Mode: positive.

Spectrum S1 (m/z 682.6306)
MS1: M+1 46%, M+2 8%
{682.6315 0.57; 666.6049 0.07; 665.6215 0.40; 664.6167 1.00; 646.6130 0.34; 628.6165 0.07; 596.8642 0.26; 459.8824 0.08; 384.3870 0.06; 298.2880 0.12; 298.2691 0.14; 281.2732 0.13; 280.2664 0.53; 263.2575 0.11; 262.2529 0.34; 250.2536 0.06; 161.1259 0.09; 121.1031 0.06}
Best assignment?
Ion C42H84NO5+, likely [M+H]+ of C42H83NO5; structure open. Class: Sphingolipids. Estimated probability 0.95. Eluted at 5.7 min. Collision energy 20.

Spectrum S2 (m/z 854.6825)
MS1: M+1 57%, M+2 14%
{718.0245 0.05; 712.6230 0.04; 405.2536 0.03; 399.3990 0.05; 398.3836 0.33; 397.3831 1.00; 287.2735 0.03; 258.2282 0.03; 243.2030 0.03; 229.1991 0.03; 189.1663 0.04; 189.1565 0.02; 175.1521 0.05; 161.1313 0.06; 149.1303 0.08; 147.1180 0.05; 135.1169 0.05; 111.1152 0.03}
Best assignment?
Ion C53H92NO7+, likely [M+NH4]+ of C53H88O7; structure open. Class: Steroids and steroid derivatives. Estimated probability 0.91. Eluted at 5.7 min. Collision energy 20.
Chance of each structure for C53H88O7 [M+NH4]+: 0.15 CCCCCC=CCC=CCC=CCCCCC(=O)OCC1OC(OC2CCC3(C)C(=CCC4C3CCC3(C)C(C(C)CCC(CC)C(C)C)CCC43)C2)C(O)C(O)C1O (in silico); 0.85 other

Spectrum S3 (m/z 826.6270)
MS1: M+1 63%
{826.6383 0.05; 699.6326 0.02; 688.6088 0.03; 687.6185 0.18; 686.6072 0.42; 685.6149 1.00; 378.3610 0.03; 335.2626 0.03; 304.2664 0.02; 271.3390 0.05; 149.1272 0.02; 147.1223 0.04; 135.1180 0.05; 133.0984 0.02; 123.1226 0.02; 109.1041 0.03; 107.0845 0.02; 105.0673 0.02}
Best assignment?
Fragments are those of a phosphatidylethanolamine. Mass fits PE 42:3, C47H88NO8P, as [M+H]+. Only the total of carbons and double bonds is known. Eluted at 5.8 min. Collision energy 20.

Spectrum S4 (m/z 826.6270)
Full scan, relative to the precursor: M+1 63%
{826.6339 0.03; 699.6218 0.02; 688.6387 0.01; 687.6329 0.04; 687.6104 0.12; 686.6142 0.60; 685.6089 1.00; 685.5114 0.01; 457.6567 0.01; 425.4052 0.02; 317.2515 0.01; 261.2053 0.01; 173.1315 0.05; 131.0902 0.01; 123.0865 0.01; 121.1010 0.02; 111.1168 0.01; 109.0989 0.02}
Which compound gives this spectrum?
phosphatidylethanolamine; PE 42:3; C47H88NO8P; [M+H]+. Sum composition; the individual chains are not resolved. Eluted at 5.8 min. Collision energy 20.

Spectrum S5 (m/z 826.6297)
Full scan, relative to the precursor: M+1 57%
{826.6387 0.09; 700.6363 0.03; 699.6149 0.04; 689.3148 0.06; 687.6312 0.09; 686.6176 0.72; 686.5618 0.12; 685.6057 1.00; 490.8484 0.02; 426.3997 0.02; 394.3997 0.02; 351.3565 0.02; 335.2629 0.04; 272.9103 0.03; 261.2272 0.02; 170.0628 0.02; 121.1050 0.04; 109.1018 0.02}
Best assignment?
Level 3: PE 42:3 | C47H88NO8P | [M+H]+. Eluted at 5.7 min. Collision energy 20.

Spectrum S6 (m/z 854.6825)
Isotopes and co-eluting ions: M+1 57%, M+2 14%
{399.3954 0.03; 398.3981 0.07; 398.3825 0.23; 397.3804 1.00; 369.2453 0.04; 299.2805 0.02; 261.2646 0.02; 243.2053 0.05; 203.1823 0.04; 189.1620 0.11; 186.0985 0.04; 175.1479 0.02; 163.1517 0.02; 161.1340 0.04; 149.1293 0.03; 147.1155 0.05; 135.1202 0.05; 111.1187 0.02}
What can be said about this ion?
The ion is C53H92NO7+. Class: Steroids and steroid derivatives. Estimated probability 0.96. Eluted at 5.7 min. Collision energy 20.

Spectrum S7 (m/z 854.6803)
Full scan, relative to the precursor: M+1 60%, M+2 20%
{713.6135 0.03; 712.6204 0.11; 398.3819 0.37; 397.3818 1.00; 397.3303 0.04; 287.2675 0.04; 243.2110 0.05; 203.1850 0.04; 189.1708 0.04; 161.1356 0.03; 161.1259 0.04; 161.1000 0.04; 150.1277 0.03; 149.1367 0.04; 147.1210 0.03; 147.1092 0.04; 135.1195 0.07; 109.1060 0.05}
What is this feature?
The ion is C53H92NO7+. Class: Steroids and steroid derivatives. Estimated probability 0.96. Eluted at 5.7 min. Collision energy 20.

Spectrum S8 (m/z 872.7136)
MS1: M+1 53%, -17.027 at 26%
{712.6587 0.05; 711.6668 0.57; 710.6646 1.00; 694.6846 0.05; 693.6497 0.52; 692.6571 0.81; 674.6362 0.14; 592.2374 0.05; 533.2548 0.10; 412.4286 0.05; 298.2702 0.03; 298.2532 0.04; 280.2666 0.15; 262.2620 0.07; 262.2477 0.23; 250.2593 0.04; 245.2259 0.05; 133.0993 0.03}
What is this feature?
Ion C50H98NO10+, likely [M+H]+ of C50H97NO10; structure open. Class: Sphingolipids. Estimated probability 0.97. Eluted at 5.8 min. Collision energy 20.

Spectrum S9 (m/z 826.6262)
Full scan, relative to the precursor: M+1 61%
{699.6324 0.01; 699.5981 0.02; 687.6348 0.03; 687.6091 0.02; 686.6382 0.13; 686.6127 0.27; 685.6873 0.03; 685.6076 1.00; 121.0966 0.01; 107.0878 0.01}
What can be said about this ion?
PE 42:3, C47H88NO8P, [M+H]+; phosphatidylethanolamine by its class-specific fragments. Only the total of carbons and double bonds is known. Eluted at 5.7 min. Collision energy 20.

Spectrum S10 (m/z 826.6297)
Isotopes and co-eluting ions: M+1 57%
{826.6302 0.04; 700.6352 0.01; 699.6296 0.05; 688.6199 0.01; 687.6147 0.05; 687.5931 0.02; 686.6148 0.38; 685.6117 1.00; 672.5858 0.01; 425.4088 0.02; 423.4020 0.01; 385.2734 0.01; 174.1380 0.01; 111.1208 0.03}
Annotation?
[M+H]+ of PE 42:3, C47H88NO8P (rule-based lipid annotation). Eluted at 5.7 min. Collision energy 20.

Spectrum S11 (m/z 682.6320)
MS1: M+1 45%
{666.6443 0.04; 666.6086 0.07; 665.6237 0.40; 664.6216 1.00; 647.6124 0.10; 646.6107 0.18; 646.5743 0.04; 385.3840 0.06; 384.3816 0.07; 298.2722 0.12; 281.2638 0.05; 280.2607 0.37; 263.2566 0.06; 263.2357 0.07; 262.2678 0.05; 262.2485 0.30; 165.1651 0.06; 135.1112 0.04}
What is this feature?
Ion C42H84NO5+, likely [M+H]+ of C42H83NO5; structure open. Class: Sphingolipids. Estimated probability 0.97. Eluted at 5.7 min. Collision energy 20.

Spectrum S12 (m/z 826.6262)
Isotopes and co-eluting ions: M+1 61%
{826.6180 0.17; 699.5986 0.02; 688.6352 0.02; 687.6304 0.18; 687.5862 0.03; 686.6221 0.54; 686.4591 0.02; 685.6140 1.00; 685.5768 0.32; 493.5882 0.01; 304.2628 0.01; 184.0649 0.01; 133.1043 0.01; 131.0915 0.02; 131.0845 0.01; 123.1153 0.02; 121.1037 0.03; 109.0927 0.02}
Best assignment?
[M+H]+ of PE 42:3, C47H88NO8P (rule-based lipid annotation). Eluted at 5.7 min. Collision energy 20.

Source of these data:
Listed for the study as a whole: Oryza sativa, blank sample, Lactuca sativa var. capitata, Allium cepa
Acquired on: Waters Xevo G2 Q-Tof
This injection: tissue: leaf, stem; organism: Eutrema japonicum
Project: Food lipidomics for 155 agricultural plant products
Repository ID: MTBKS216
